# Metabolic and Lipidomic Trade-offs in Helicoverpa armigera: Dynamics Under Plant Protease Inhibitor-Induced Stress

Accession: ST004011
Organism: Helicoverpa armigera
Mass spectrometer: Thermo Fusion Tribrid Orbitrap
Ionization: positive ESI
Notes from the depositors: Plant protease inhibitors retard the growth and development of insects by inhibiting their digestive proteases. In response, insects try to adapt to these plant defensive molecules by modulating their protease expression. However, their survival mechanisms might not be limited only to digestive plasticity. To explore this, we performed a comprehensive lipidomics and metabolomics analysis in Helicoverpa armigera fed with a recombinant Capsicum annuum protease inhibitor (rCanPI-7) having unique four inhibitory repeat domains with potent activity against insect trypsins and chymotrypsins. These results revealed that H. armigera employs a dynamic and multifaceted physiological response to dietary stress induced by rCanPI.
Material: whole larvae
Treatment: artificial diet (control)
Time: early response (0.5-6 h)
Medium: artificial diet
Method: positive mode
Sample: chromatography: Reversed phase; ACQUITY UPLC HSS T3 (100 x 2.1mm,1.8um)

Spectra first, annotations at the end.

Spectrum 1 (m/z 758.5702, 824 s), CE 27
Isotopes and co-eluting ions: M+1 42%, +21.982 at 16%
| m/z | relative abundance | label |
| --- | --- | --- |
| 184.0720 | 100 | C5H15NO4P+ |
Spectrum 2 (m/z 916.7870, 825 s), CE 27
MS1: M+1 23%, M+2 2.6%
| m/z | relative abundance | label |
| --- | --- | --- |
| 601.5119 | 100 | C39H69O4+ |
| 619.5193 | 92 |  |
| 603.5231 | 79 |  |
| 617.5059 | 76 | C39H69O5+ |
| 602.5191 | 64 |  |
| 618.5138 | 60 |  |
| 600.5036 | 42 |  |
| 95.0851 | 39 | C7H11+ |
| 616.4983 | 35 |  |
| 81.0695 | 33 | C6H9+ |
| 599.4988 | 31 | C39H67O4+ |
| 109.1007 | 25 | C8H13+ |
| 121.1005 | 20 | C9H13+ |
| 261.2197 | 19 | C18H29O+ |
| 135.1161 | 19 | C10H15+ |
| 263.2360 | 17 | C18H31O+ |
| 279.2305 | 16 | C18H31O2+ |
| 147.1160 | 15 | C11H15+ |
| 123.1162 | 14 | C9H15+ |
| 149.1316 | 14 | C11H17+ |
| 280.2335 | 14 |  |
| 97.1007 | 14 | C7H13+ |
| 163.1472 | 13 | C12H19+ |
| 83.0852 | 12 | C6H11+ |
| 93.0695 | 12 | C7H9+ |
| 337.2718 | 11 | C21H37O3+ |
| 107.0850 | 11 | C8H11+ |
| 338.2750 | 11 |  |
| 262.2230 | 11 |  |
| 615.4948 | 11 | C39H67O5+ |
| 243.2092 | 10 | C18H27+ |
| 264.2386 | 10 |  |
| 99.0800 | 10 | C6H11O+ |
| 161.1315 | 10 | C12H17+ |
| 265.2523 | 10 | C18H33O+ |
| 137.1317 | 9 | C10H17+ |
Spectrum 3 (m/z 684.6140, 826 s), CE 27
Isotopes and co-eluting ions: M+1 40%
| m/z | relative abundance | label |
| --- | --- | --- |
| 411.3443 | 100 | C25H47O4+ |
| 383.3131 | 75 | C23H43O4+ |
| 467.4064 | 52 | C29H55O4+ |
| 579.5312 | 40 | C37H71O4+ loss of C4H11NO2 |
| 439.3754 | 38 | C27H51O4+ |
| 551.5002 | 18 | C35H67O4+ loss of C6H15NO2 |
| 95.0851 | 12 | C7H11+ |
| 523.4684 | 10 | C33H63O4+ loss of C8H19NO2 |
| 495.4380 | 9 | C31H59O4+ loss of C10H23NO2 |
| 109.1006 | 9 | C8H13+ |
| 183.1731 | 6 | C12H23O+ |
| 239.2354 | 6 | C16H31O+ |
| 123.1161 | 5 | C9H15+ |
| 97.1007 | 5 | C7H13+ |
| 81.0696 | 4 | C6H9+ |
| 83.0851 | 4 | C6H11+ |
Spectrum 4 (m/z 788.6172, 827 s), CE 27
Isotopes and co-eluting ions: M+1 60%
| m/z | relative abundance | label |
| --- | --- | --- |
| 184.0721 | 100 | C5H15NO4P+ |
Spectrum 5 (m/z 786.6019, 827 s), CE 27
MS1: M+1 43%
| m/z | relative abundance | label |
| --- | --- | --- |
| 184.0721 | 100 | C5H15NO4P+ |
Spectrum 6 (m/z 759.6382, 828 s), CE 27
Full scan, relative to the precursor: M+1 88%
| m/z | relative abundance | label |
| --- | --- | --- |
| 184.0721 | 100 | C5H15NO4P+ |
Spectrum 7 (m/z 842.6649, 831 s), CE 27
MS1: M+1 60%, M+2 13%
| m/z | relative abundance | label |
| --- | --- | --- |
| 184.0721 | 100 | C5H15NO4P+ |
Spectrum 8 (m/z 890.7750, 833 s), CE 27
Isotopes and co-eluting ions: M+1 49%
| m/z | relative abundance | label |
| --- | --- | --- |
| 617.5090 | 100 | C39H69O5+ |
| 577.5140 | 99 | C37H69O4+ |
| 591.4946 | 59 | C37H67O5+ |
| 575.4998 | 35 | C37H67O4+ |
| 593.5073 | 29 | C37H69O5+ |
| 279.2301 | 24 | C18H31O2+ |
| 576.5035 | 20 |  |
| 95.0851 | 18 | C7H11+ |
| 616.4981 | 13 |  |
| 81.0695 | 12 | C6H9+ |
| 109.1006 | 12 | C8H13+ |
| 261.2196 | 12 | C18H29O+ |
| 592.4982 | 11 |  |
| 147.1160 | 10 | C11H15+ |
| 135.1161 | 7 | C10H15+ |
| 123.1161 | 7 | C9H15+ |
| 121.1005 | 6 | C9H13+ |
| 243.2092 | 6 | C18H27+ |
| 99.0800 | 6 | C6H11O+ |
| 165.1264 | 6 | C11H17O+ |
| 163.1471 | 6 | C12H19+ |
| 83.0851 | 6 | C6H11+ |
| 97.1007 | 6 | C7H13+ |
| 239.2354 | 5 | C16H31O+ |
| 265.2512 | 5 | C18H33O+ |
| 149.1316 | 5 | C11H17+ |
| 280.2334 | 5 |  |
| 137.1317 | 5 | C10H17+ |
| 263.2361 | 4 | C18H31O+ |
| 599.4961 | 4 |  |
| 313.2716 | 4 | C19H37O3+ |
Spectrum 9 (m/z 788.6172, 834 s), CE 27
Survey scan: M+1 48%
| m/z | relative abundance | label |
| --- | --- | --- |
| 184.0721 | 100 | C5H15NO4P+ |
Spectrum 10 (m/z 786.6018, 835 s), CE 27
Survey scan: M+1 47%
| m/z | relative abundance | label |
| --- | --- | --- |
| 184.0721 | 100 | C5H15NO4P+ |
Spectrum 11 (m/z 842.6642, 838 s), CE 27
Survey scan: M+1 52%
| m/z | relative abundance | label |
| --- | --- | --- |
| 184.0722 | 100 | C5H15NO4P+ |
| 545.4531 | 17 | C35H61O4+ |
| 599.4996 | 7 |  |
Spectrum 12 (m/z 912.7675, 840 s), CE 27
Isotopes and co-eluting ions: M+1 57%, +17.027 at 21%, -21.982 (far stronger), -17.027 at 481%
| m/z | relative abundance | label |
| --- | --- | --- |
| 615.4946 | 100 |  |
| 599.4995 | 88 |  |
| 95.0851 | 24 | C7H11+ |
| 81.0695 | 19 | C6H9+ |
| 601.5149 | 19 |  |
| 279.2301 | 18 |  |
| 109.1006 | 16 | C8H13+ |
| 135.1160 | 14 | C10H15+ |
| 261.2194 | 14 |  |
| 263.2352 | 13 |  |
| 613.4791 | 13 | C37H66NaO5+ |
| 121.1005 | 11 | C9H13+ |
| 277.2146 | 11 |  |
| 597.4823 | 11 | C37H66NaO4+ |
| 147.1158 | 10 | C11H15+ |
| 107.0851 | 10 | C8H11+ |
| 123.1160 | 10 | C9H15+ |
| 337.2716 | 10 |  |
| 491.3706 | 9 |  |
| 149.1317 | 8 | C11H17+ |
| 137.1318 | 8 | C10H17+ |
| 163.1472 | 8 | C12H19+ |
| 93.0694 | 8 | C7H9+ |
| 243.2087 | 8 |  |
| 161.1316 | 8 | C12H17+ |
| 133.1004 | 7 | C10H13+ |
| 99.0799 | 6 | C6H11O+ |
| 175.1470 | 6 | C13H19+ |
| 119.0846 | 5 | C9H11+ |
| 245.2247 | 5 |  |
| 319.2611 | 4 |  |
Spectrum 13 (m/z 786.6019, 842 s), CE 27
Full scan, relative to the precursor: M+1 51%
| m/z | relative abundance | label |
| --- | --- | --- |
| 184.0721 | 100 | C5H15NO4P+ |
Spectrum 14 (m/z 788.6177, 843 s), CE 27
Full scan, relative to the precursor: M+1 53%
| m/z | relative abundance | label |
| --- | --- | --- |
| 184.0721 | 100 | C5H15NO4P+ |
Spectrum 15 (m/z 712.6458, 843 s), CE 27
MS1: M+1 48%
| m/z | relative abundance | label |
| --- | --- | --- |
| 439.3752 | 100 | C27H51O4+ |
| 495.4373 | 72 | C31H59O4+ |
| 411.3440 | 69 | C25H47O4+ |
| 467.4063 | 60 | C29H55O4+ |
| 579.5305 | 26 | C37H71O4+ loss of C6H15NO2 |
| 523.4683 | 19 | C33H63O4+ loss of C10H23NO2 |
| 95.0850 | 15 | C7H11+ |
| 551.4991 | 14 | C35H67O4+ loss of C8H19NO2 |
| 607.5630 | 12 | C39H75O4+ loss of C4H11NO2 |
| 109.1005 | 12 | C8H13+ |
| 183.1732 | 9 | C12H23O+ |
| 81.0694 | 6 | C6H9+ |
| 239.2352 | 6 | C16H31O+ |
| 97.1007 | 6 | C7H13+ |
| 123.1161 | 6 | C9H15+ |
| 211.2040 | 5 | C14H27O+ |
| 85.1007 | 5 | C6H13+ |
| 99.0800 | 5 | C6H11O+ |
| 83.0852 | 5 | C6H11+ |
Spectrum 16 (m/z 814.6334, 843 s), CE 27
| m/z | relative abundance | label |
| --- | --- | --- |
| 184.0721 | 100 | C5H15NO4P+ |
| 197.0795 | 42 | C10H13O4+ |
| 198.0829 | 17 |  |
| 95.0851 | 9 | C7H11+ |
| 81.0695 | 7 | C6H9+ |
| 109.1006 | 6 | C8H13+ |
| 121.1005 | 5 | C9H13+ |
| 107.0850 | 4 | C8H11+ |
| 123.1162 | 4 | C9H15+ |
| 149.1316 | 4 | C11H17+ |
Spectrum 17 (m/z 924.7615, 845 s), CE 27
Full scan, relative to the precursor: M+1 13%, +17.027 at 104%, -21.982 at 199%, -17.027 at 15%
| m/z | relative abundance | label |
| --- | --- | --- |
| 924.7589 | 100 | precursor |
| 642.5070 | 7 |  |
| 641.5010 | 6 |  |
| 321.2389 | 4 |  |
| 640.4941 | 3 |  |
| 322.2414 | 3 |  |
| 643.5156 | 2 |  |
| 320.2251 | 2 |  |
| 644.5201 | 2 |  |
| 604.5325 | 1 |  |
| 319.2225 | 1 |  |
| 639.4893 | 1 | C39H68NaO5+ |
| 406.6636 | 1 |  |
| 323.2442 | 1 |  |
| 625.5073 | 1 |  |
| 406.7925 | 1 |  |
| 97.1008 | 1 | C7H13+ |
| 706.7903 | 1 |  |
| 95.0849 | 1 | C7H11+ |
| 626.5099 | 1 |  |
| 605.5370 | 1 | C35H73O7+ |
| 628.5226 | 1 |  |
| 105.8518 | 1 |  |
| 275.8531 | 1 |  |
| 572.2016 | 1 |  |
| 681.5660 | 1 |  |
Spectrum 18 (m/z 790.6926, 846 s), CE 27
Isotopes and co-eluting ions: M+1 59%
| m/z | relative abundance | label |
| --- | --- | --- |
| 184.0721 | 100 |  |
| 493.4219 | 30 | C31H57O4+ |
| 547.4686 | 24 | C35H63O4+ |
| 545.4529 | 16 | C35H61O4+ |
| 519.4376 | 15 | C33H59O4+ |
| 573.4844 | 8 | C37H65O4+ |
| 517.4221 | 8 | C33H57O4+ |
| 491.4064 | 8 | C31H55O4+ |
| 185.0756 | 7 |  |
| 95.0851 | 7 | C7H11+ |
| 575.4995 | 7 | C37H67O4+ |
| 601.5156 | 6 | C39H69O4+ loss of C10H23NO2 |
| 121.1005 | 5 | C9H13+ |
| 109.1007 | 5 | C8H13+ |
| 81.0695 | 5 | C6H9+ |
| 495.4379 | 5 | C31H59O4+ |

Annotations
1 (758.5702): [M+H]+ of PC 34:2, C42H80NO8P.
2 (916.7870): Composition C57H106NO7+; not identified further.
3 (684.6140): triacylglycerol; TG 38:0; C41H78O6; [M+NH4]+.
4 (788.6172): Fragments are those of a phosphatidylcholine. Mass fits PC 36:1, C44H86NO8P, as [M+H]+. Only the total of carbons and double bonds is known.
5 (786.6019): Composition C44H85NO8P+; not identified further. Likely class: Glycerophospholipids.
6 (759.6382): [M+H]+ of SM 38:1;O2, C43H87N2O6P.
7 (842.6649): Likely formula C48H92NO8P ([M+H]+, ion C48H93NO8P+).
8 (890.7750): Ion formula probably C55H104NO7+.
9 (788.6172): Fragments are those of a phosphatidylcholine. Mass fits PC 36:1, C44H86NO8P, as [M+H]+. Sum composition; the individual chains are not resolved.
10 (786.6018): Composition C44H85NO8P+; not identified further. Likely class: Glycerophospholipids.
11 (842.6642): phosphatidylcholine; PC 40:2; C48H92NO8P; [M+H]+.
12 (912.7675): Composition C55H103NNaO7+; not identified further. Another ion of the same compound would help confirm this.
13 (786.6019): Composition C44H85NO8P+; not identified further. Likely class: Glycerophospholipids.
14 (788.6177): Likely formula C44H86NO8P ([M+H]+, ion C44H87NO8P+). Likely class: Glycerophospholipids.
15 (712.6458): Lipid: TG 40:0 (C43H82O6, [M+NH4]+).
16 (814.6334): Likely formula C46H88NO8P ([M+H]+, ion C46H89NO8P+). Likely class: Glycerophospholipids.
17 (924.7615): Composition C56H103NNaO7+; not identified further. Another ion of the same compound would help confirm this.
18 (790.6926): [M+NH4]+ of TG 46:3, C49H88O6 (rule-based lipid annotation).
